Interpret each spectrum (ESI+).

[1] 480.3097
79.0546   55 (C6H7+), 95.0848   67 (C7H11+), 104.1083   48, 107.0887   51, 109.1000   47, 117.9583   48, 121.1003   67 (C9H13+), 123.1143   56, 124.0155   76 (C2H7NO3P+), 126.0535   48, 130.0056   49, 131.0848   76 (C10H11+), 145.1009   54 (C11H13+), 149.1312   53, 157.1009   49 (C12H13+), 158.1095   53, 184.0688   72, 213.1665   65, 223.1534   52, 247.2471   58, 285.0512   67, 306.2869   49, 308.2964   108 (C20H38NO+), 311.1870   47, 339.2895   999 (C21H39O3+), 340.2925   165, 341.2968   53, 349.8818   85, 366.1622   47, 383.3318   424, 384.3317   130, 385.3325   52, 398.9615   59, 413.1568   51, 437.2675   51 (C21H42O7P+), 462.6640   56
-> Ion formula C23H47NO7P+; adduct and structure open. RT 6.3 min.

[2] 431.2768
119.0814   8, 122.1025   12, 135.1149   12, 141.0285   11, 145.0972   16, 148.1197   9, 151.9778   10, 168.0244   8, 181.0968   8, 213.1631   11 (C16H21+), 223.1484   12 (C17H19+), 228.1513   8, 228.1829   8, 230.0569   8, 238.1719   17, 244.0906   9, 248.1645   8, 254.1945   8, 255.2109   11 (C19H27+), 256.0934   8, 260.1788   8, 273.0739   8, 275.2068   10, 276.8188   12, 292.8253   8, 313.2105   14, 343.0818   9, 355.1400   10, 355.2617   108, 356.2609   21, 366.1063   8, 370.0262   9, 411.2220   14, 420.5003   10, 429.2556   26, 431.2780   999 (precursor)
-> Ion formula C24H40NaO5+; adduct and structure open. RT 4.9 min.

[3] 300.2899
79.0540   79 (C6H7+), 81.0678   122, 82.0287   56, 82.0639   65, 83.0729   71, 83.0852   84 (C6H11+), 84.0894   51, 91.0543   53 (C7H7+), 92.0561   74, 93.0673   54, 95.0859   63 (C7H11+), 97.0993   57, 115.9996   56, 116.9593   49, 117.0661   54, 121.1037   54, 131.9247   62, 150.9993   70, 164.9995   49, 165.1619   76, 172.9554   67, 174.9000   73, 191.0096   56, 204.0363   82, 224.9172   63, 231.9494   60, 237.0343   88, 238.2519   74 (C16H32N+), 240.1308   110, 252.2687   244 (C17H34N+), 253.2715   155, 264.2722   181, 265.2747   138, 276.8781   60, 282.2808   999 (C18H36NO+), 292.1360   70
-> Ion formula C18H38NO2+; adduct and structure open. RT 5.4 min.

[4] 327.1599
112.0159   59, 112.0321   64, 131.0475   123, 133.0658   199 (C9H9O+), 134.9774   67, 136.0616   71, 137.0603   999 (C8H9O2+), 138.0652   90, 138.0925   64, 140.0639   85, 150.0968   128, 156.0342   59, 160.0890   111 (C11H12O+•), 163.0747   175 (C10H11O2+), 173.0490   86, 187.0815   62, 196.0949   57, 198.8658   66, 202.1511   60, 214.9804   83, 235.1149   100, 236.8875   57, 241.1754   60, 256.0184   85, 257.0714   59, 264.1114   67, 266.1293   99, 279.1139   95, 282.1456   83, 283.9843   71, 285.2806   92, 299.1002   83, 308.7690   74, 320.0408   74, 324.7891   81, 325.1571   66
-> Ion formula C20H23O4+; adduct and structure open. RT 3.1 min.
Candidates for C20H26O6 [M+H-2H2O]+, with the chance of each: Secoisolariciresinol, COc1cc(CC(CO)C(CO)Cc2ccc(O)c(OC)c2)ccc1O, p=0.26 | COc1ccc(CC(CO)C(CO)Cc2ccc(O)c(OC)c2)cc1O (in silico), p=0.03 | other, p=0.71

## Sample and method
Source given for the study: multiple bacteria species
Acquired on: maXis
Strain: Phascolarctobacterium sp. 3_1_syn4
Time: 72 h anaerobic incubation
Material: bacterial culture
Medium: fecal culture medium with bile salts
Method: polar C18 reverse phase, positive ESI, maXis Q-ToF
Extract: methanol
Title: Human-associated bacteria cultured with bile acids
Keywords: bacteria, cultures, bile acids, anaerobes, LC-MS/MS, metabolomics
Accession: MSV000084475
